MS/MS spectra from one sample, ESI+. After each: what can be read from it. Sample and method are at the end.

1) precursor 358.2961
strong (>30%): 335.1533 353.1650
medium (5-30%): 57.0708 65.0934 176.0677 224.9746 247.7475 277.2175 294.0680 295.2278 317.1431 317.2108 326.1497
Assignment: Unassigned. Eluted at 8.5 min.

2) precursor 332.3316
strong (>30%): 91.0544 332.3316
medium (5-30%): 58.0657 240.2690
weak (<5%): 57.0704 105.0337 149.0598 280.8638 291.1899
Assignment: The ion is C23H42N+. Eluted at 8.5 min.
Peaks:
  58.0657 = C3H8N+
  91.0544 = C7H7+
  240.2690 = C16H34N+ (loss of C7H8)
  332.3316 = C23H42N+ (precursor)

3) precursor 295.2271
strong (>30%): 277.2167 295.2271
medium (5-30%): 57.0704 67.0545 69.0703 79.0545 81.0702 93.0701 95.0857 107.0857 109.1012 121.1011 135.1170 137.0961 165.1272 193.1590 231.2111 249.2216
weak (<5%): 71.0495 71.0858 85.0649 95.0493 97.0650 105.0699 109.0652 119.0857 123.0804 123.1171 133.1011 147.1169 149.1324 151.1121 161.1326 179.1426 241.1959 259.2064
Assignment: The ion is C18H31O3+. Eluted at 8.6 min.
Peaks:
  57.0704 = C4H9+
  67.0545 = C5H7+
  69.0703 = C5H9+
  79.0545 = C6H7+
  81.0702 = C6H9+
  85.0649 = C5H9O+
  93.0701 = C7H9+
  95.0493 = C6H7O+
  95.0857 = C7H11+
  105.0699 = C8H9+
  107.0857 = C8H11+
  109.1012 = C8H13+
  119.0857 = C9H11+
  121.1011 = C9H13+
  135.1170 = C10H15+
  137.0961 = C9H13O+
  147.1169 = C11H15+
  165.1272 = C11H17O+
  193.1590 = C13H21O+
  231.2111 = C17H27+ (loss of CH2O2 + H2O)
  249.2216 = C17H29O+ (loss of CH2O2)
  259.2064 = C18H27O+ (loss of 2 H2O)
  277.2167 = C18H29O2+ (loss of H2O)
  295.2271 = C18H31O3+ (precursor)

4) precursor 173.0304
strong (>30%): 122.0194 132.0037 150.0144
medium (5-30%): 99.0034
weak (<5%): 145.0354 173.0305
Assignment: No confident match or formula. Eluted at 8.7 min.

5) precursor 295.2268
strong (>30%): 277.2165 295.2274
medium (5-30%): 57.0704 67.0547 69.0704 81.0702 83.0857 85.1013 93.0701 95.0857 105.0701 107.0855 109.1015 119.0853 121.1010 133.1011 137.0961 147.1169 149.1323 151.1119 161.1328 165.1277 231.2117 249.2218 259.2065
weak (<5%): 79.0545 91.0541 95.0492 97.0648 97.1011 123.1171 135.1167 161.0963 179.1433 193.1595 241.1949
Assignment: C18H31O3+; most likely C18H30O3 as [M+H]+. No structure assigned. Eluted at 8.7 min.
Peaks:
  57.0704 = C4H9+
  67.0547 = C5H7+
  69.0704 = C5H9+
  79.0545 = C6H7+
  81.0702 = C6H9+
  83.0857 = C6H11+
  85.1013 = C6H13+
  91.0541 = C7H7+
  93.0701 = C7H9+
  95.0492 = C6H7O+
  95.0857 = C7H11+
  97.1011 = C7H13+
  105.0701 = C8H9+
  107.0855 = C8H11+
  109.1015 = C8H13+
  119.0853 = C9H11+
  121.1010 = C9H13+
  123.1171 = C9H15+
  133.1011 = C10H13+
  135.1167 = C10H15+
  137.0961 = C9H13O+
  147.1169 = C11H15+
  149.1323 = C11H17+
  151.1119 = C10H15O+
  161.1328 = C12H17+
  165.1277 = C11H17O+
  179.1433 = C12H19O+
  193.1595 = C13H21O+
  231.2117 = C17H27+ (loss of CH2O2 + H2O)
  241.1949 = C18H25+ (loss of 3 H2O)
  249.2218 = C17H29O+ (loss of CH2O2)
  259.2065 = C18H27O+ (loss of 2 H2O)
  277.2165 = C18H29O2+ (loss of H2O)
  295.2274 = C18H31O3+ (precursor)
Candidates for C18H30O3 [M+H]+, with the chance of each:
  13-(3-oxocyclopenten-1-yl)tridecanoic acid, O=C(O)CCCCCCCCCCCCC1=CC(=O)CC1 0.08
  CCCCCC1=C(CCCCCCCC(=O)O)CCC1=O (in silico) 0.04
  8-((1R,5S)-2-oxo-5-pentylcyclopent-3-en-1-yl)octanoic acid, CCCCCC1C=CC(=O)C1CCCCCCCC(=O)O 0.04
  not listed 0.84

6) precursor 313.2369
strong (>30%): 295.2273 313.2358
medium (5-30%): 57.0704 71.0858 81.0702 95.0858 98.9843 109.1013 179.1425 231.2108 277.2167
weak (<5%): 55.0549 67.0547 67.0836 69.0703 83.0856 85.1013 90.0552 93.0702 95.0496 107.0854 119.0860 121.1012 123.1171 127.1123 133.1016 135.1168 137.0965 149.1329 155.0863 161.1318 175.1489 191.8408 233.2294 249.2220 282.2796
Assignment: No confident match or formula. Eluted at 8.8 min.

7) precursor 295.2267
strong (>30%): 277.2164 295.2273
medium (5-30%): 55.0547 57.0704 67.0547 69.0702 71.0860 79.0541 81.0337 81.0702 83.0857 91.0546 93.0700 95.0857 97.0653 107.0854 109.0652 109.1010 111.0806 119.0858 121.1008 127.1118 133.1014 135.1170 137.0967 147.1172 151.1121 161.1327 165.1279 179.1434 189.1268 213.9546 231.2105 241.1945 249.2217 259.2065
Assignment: The ion is C18H31O3+. Eluted at 8.8 min.
Peaks:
  55.0547 = C4H7+
  57.0704 = C4H9+
  67.0547 = C5H7+
  69.0702 = C5H9+
  71.0860 = C5H11+
  79.0541 = C6H7+
  81.0337 = C5H5O+
  81.0702 = C6H9+
  83.0857 = C6H11+
  91.0546 = C7H7+
  93.0700 = C7H9+
  95.0857 = C7H11+
  97.0653 = C6H9O+
  107.0854 = C8H11+
  109.0652 = C7H9O+
  109.1010 = C8H13+
  111.0806 = C7H11O+
  119.0858 = C9H11+
  121.1008 = C9H13+
  127.1118 = C8H15O+
  133.1014 = C10H13+
  135.1170 = C10H15+
  137.0967 = C9H13O+
  147.1172 = C11H15+
  151.1121 = C10H15O+
  161.1327 = C12H17+
  165.1279 = C11H17O+
  179.1434 = C12H19O+
  231.2105 = C17H27+ (loss of CH2O2 + H2O)
  241.1945 = C18H25+ (loss of 3 H2O)
  249.2217 = C17H29O+ (loss of CH2O2)
  259.2065 = C18H27O+ (loss of 2 H2O)
  277.2164 = C18H29O2+ (loss of H2O)
  295.2273 = C18H31O3+ (precursor)

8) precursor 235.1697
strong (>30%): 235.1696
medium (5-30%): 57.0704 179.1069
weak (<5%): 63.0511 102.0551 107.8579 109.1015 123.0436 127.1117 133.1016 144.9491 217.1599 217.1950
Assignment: The ion is C15H23O2+. Eluted at 8.9 min.
Peaks:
  57.0704 = C4H9+
  109.1015 = C8H13+
  123.0436 = C7H7O2+
  127.1117 = C8H15O+
  133.1016 = C10H13+
  179.1069 = C11H15O2+ (loss of C4H8)
  217.1599 = C15H21O+ (loss of H2O)
  235.1696 = C15H23O2+ (precursor)

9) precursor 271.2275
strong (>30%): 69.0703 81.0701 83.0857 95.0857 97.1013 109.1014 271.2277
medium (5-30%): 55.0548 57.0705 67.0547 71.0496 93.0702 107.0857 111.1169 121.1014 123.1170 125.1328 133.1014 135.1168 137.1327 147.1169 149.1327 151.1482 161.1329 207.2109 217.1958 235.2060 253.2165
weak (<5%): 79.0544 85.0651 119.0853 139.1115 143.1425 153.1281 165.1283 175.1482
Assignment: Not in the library, but it fragments like FA 18:2;O offset by -26.0157 = -C2H2. Ion C16H31O3+, neutral C16H30O3. Reads as C2H2 fewer. The scaffold is a hypothesis. Eluted at 8.9 min.
Peaks:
  55.0548 = C4H7+
  57.0705 = C4H9+
  67.0547 = C5H7+
  69.0703 = C5H9+
  71.0496 = C4H7O+
  79.0544 = C6H7+
  81.0701 = C6H9+
  83.0857 = C6H11+
  85.0651 = C5H9O+
  93.0702 = C7H9+
  95.0857 = C7H11+
  97.1013 = C7H13+
  107.0857 = C8H11+
  109.1014 = C8H13+
  111.1169 = C8H15+
  119.0853 = C9H11+
  121.1014 = C9H13+
  123.1170 = C9H15+
  133.1014 = C10H13+
  135.1168 = C10H15+
  137.1327 = C10H17+
  139.1115 = C9H15O+
  147.1169 = C11H15+
  149.1327 = C11H17+
  153.1281 = C10H17O+
  217.1958 = C16H25+ (loss of 3 H2O)
  235.2060 = C16H27O+ (loss of 2 H2O)
  253.2165 = C16H29O2+ (loss of H2O)
  271.2277 = C16H31O3+ (precursor)

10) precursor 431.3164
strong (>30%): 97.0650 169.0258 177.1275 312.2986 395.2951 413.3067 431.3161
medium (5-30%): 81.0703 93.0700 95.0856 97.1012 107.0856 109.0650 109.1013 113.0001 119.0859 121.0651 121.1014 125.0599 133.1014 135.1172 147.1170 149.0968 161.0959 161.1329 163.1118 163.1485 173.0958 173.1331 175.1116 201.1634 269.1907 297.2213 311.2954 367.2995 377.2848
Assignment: [M+H]+ of C27H42O4: CC(CCCC(C)C1CCC2C3C(O)CC4=CC(=O)CCC4(C)C3CCC12C)C(=O)O. Eluted at 8.9 min.
Peaks:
  81.0703 = C6H9+
  93.0700 = C7H9+
  95.0856 = C7H11+
  97.0650 = C6H9O+
  97.1012 = C7H13+
  107.0856 = C8H11+
  109.0650 = C7H9O+
  109.1013 = C8H13+
  119.0859 = C9H11+
  121.0651 = C8H9O+
  121.1014 = C9H13+
  125.0599 = C7H9O2+
  133.1014 = C10H13+
  135.1172 = C10H15+
  147.1170 = C11H15+
  149.0968 = C10H13O+
  161.0959 = C11H13O+
  161.1329 = C12H17+
  163.1118 = C11H15O+
  163.1485 = C12H19+
  173.0958 = C12H13O+
  173.1331 = C13H17+
  175.1116 = C12H15O+
  177.1275 = C12H17O+
  201.1634 = C15H21+
  269.1907 = C19H25O+
  297.2213 = C21H29O+
  311.2954 = C20H39O2+
  367.2995 = C26H39O+ (loss of CH2O2 + H2O)
  377.2848 = C27H37O+ (loss of 3 H2O)
  395.2951 = C27H39O2+ (loss of 2 H2O)
  413.3067 = C27H41O3+ (loss of H2O)
  431.3161 = C27H43O4+ (precursor)
Candidates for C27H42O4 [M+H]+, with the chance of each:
  CC(CCCC(C)C1CCC2C3C(O)CC4=CC(=O)CCC4(C)C3CCC12C)C(=O)O 0.93
  not listed 0.07

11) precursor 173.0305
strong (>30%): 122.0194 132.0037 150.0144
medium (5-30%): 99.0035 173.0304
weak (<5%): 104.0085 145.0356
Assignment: Not annotated. Eluted at 9.0 min.

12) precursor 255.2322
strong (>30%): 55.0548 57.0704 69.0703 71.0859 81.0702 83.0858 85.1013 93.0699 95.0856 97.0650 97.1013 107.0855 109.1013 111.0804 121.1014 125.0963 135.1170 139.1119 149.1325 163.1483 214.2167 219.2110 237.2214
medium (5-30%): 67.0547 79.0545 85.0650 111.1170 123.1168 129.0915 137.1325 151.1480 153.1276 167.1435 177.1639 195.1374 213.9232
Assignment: The ion is C16H31O2+. Likely class: Fatty Acyls. Eluted at 9.0 min.
Peaks:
  55.0548 = C4H7+
  57.0704 = C4H9+
  67.0547 = C5H7+
  69.0703 = C5H9+
  71.0859 = C5H11+
  79.0545 = C6H7+
  81.0702 = C6H9+
  83.0858 = C6H11+
  85.0650 = C5H9O+
  85.1013 = C6H13+
  93.0699 = C7H9+
  95.0856 = C7H11+
  97.0650 = C6H9O+
  97.1013 = C7H13+
  107.0855 = C8H11+
  109.1013 = C8H13+
  111.0804 = C7H11O+
  111.1170 = C8H15+
  121.1014 = C9H13+
  123.1168 = C9H15+
  125.0963 = C8H13O+
  129.0915 = C7H13O2+
  135.1170 = C10H15+
  137.1325 = C10H17+
  139.1119 = C9H15O+
  151.1480 = C11H19+
  153.1276 = C10H17O+
  167.1435 = C11H19O+ (loss of C5H12O)
  177.1639 = C13H21+ (loss of C3H10O2)
  219.2110 = C16H27+ (loss of 2 H2O)
  237.2214 = C16H29O+ (loss of H2O)

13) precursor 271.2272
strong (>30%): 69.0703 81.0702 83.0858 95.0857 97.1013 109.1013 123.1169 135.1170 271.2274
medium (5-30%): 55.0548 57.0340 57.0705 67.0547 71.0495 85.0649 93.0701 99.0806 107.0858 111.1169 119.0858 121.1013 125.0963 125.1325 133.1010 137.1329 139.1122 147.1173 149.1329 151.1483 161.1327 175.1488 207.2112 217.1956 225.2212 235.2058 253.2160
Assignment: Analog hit: FA 18:2;O | [M+H]+ | delta -26.0157 | -C2H2. Formula C16H30O3, [M+H]+. Reads as C2H2 fewer. The formula is firmer than the structure. Eluted at 9.0 min.
Peaks:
  55.0548 = C4H7+
  57.0340 = C3H5O+
  57.0705 = C4H9+
  67.0547 = C5H7+
  69.0703 = C5H9+
  71.0495 = C4H7O+
  81.0702 = C6H9+
  83.0858 = C6H11+
  85.0649 = C5H9O+
  93.0701 = C7H9+
  95.0857 = C7H11+
  97.1013 = C7H13+
  99.0806 = C6H11O+
  107.0858 = C8H11+
  109.1013 = C8H13+
  111.1169 = C8H15+
  119.0858 = C9H11+
  121.1013 = C9H13+
  123.1169 = C9H15+
  125.0963 = C8H13O+
  133.1010 = C10H13+
  135.1170 = C10H15+
  137.1329 = C10H17+
  139.1122 = C9H15O+
  147.1173 = C11H15+
  149.1329 = C11H17+
  217.1956 = C16H25+ (loss of 3 H2O)
  235.2058 = C16H27O+ (loss of 2 H2O)
  253.2160 = C16H29O2+ (loss of H2O)
  271.2274 = C16H31O3+ (precursor)

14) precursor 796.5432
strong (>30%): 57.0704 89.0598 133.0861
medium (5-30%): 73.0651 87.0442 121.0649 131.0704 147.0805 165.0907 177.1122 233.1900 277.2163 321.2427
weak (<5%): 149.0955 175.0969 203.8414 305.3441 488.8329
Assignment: C40H78NO14+; most likely C40H74O14 as [M+NH4]+. No structure assigned. Eluted at 9.1 min.
Peaks:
  57.0704 = C4H9+
  73.0651 = C4H9O+
  87.0442 = C4H7O2+
  89.0598 = C4H9O2+
  121.0649 = C8H9O+
  131.0704 = C6H11O3+
  133.0861 = C6H13O3+
  147.0805 = C10H11O+
  165.0907 = C10H13O2+
  175.0969 = C8H15O4+
  177.1122 = C8H17O4+
  233.1900 = C16H25O+
  277.2163 = C18H29O2+
  321.2427 = C20H33O3+
Candidates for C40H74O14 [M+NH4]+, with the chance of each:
  Triton X-100.13, CC(C)(C)CC(C)(C)c1ccc(OCCOCCOCCOCCOCCOCCOCCOCCOCCOCCOCCOCCOCCO)cc1 0.48
  CCCCCCCCc1ccc(OCCOCCOCCOCCOCCOCCOCCOCCOCCOCCOCCOCCOCCO)cc1 0.15
  not listed 0.37

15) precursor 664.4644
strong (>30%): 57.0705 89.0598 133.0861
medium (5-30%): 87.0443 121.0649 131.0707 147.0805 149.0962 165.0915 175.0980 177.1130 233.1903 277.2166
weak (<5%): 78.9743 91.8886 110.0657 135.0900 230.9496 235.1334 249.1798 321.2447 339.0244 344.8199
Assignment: C34H66NO11+; most likely C34H62O11 as [M+NH4]+. No structure assigned. Eluted at 9.1 min.
Peaks:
  57.0705 = C4H9+
  87.0443 = C4H7O2+
  89.0598 = C4H9O2+
  121.0649 = C8H9O+
  131.0707 = C6H11O3+
  133.0861 = C6H13O3+
  147.0805 = C10H11O+
  149.0962 = C10H13O+
  165.0915 = C10H13O2+
  177.1130 = C8H17O4+
  233.1903 = C16H25O+
  235.1334 = C14H19O3+
  277.2166 = C18H29O2+
Candidates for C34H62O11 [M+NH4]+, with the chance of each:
  Oxtoxynol-10, CC(C)(C)CC(C)(C)c1ccc(OCCOCCOCCOCCOCCOCCOCCOCCOCCOCCO)cc1 0.48
  CCCCCCCCc1ccc(OCCOCCOCCOCCOCCOCCOCCOCCOCCOCCO)cc1 0.10
  not listed 0.42

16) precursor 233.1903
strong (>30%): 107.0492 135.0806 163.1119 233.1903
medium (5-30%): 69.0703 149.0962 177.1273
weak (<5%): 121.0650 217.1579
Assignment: The ion is C16H25O+. May be an in-source fragment. Eluted at 9.2 min.
Peaks:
  69.0703 = C5H9+
  107.0492 = C7H7O+
  121.0650 = C8H9O+
  135.0806 = C9H11O+ (loss of C7H14)
  149.0962 = C10H13O+ (loss of C6H12)
  163.1119 = C11H15O+ (loss of C5H10)
  177.1273 = C12H17O+ (loss of C4H8)
  233.1903 = C16H25O+ (precursor)

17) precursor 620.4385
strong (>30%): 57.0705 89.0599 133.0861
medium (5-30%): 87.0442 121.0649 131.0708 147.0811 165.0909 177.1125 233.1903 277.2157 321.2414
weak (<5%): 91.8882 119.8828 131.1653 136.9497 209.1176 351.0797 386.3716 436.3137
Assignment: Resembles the [M+NH4]+ spectrum of Nonoxynol-9 (CCCCCCCCCc1ccc(OCCOCCOCCOCCOCCOCCOCCOCCOCCO)cc1, m/z 634.4525); the precursor differs by -CH2. That gives C32H58O10 ([M+NH4]+). Suggests one CH2 fewer (demethylated form or lower homolog). Treat the relationship as a lead only. Eluted at 9.2 min.
Peaks:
  57.0705 = C4H9+
  87.0442 = C4H7O2+
  89.0599 = C4H9O2+
  121.0649 = C8H9O+
  131.0708 = C6H11O3+
  133.0861 = C6H13O3+
  147.0811 = C10H11O+
  165.0909 = C10H13O2+
  177.1125 = C8H17O4+
  209.1176 = C12H17O3+
  233.1903 = C16H25O+
  277.2157 = C18H29O2+

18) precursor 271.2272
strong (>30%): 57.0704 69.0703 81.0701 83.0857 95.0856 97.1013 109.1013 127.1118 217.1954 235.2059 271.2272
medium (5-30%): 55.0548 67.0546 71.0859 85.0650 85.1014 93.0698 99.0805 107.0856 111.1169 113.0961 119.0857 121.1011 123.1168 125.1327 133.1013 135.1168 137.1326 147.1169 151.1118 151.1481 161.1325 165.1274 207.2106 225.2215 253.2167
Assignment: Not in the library, but it fragments like FA 16:1 offset by +15.9949 = +O. Likely C16H30O3, observed as [M+H]+. Most simply an extra oxygen (hydroxylated or oxidized form), position undetermined. The scaffold is a hypothesis. Eluted at 9.2 min.
Peaks:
  55.0548 = C4H7+
  57.0704 = C4H9+
  67.0546 = C5H7+
  69.0703 = C5H9+
  71.0859 = C5H11+
  81.0701 = C6H9+
  83.0857 = C6H11+
  85.0650 = C5H9O+
  85.1014 = C6H13+
  93.0698 = C7H9+
  95.0856 = C7H11+
  97.1013 = C7H13+
  99.0805 = C6H11O+
  107.0856 = C8H11+
  109.1013 = C8H13+
  111.1169 = C8H15+
  113.0961 = C7H13O+
  121.1011 = C9H13+
  123.1168 = C9H15+
  125.1327 = C9H17+
  127.1118 = C8H15O+
  135.1168 = C10H15+
  137.1326 = C10H17+
  151.1481 = C11H19+
  235.2059 = C16H27O+ (loss of 2 H2O)
  253.2167 = C16H29O2+ (loss of H2O)
  271.2272 = C16H31O3+ (precursor)

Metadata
Source: Mus musculus
Instrument: Q Exactive
Preparation in this study: Microflow LC on a Q Exactive.
Study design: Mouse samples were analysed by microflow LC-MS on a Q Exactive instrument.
Method: microflow LC, Q Exactive
Project: 07192021 samples QE data
Tags: mouse
MassIVE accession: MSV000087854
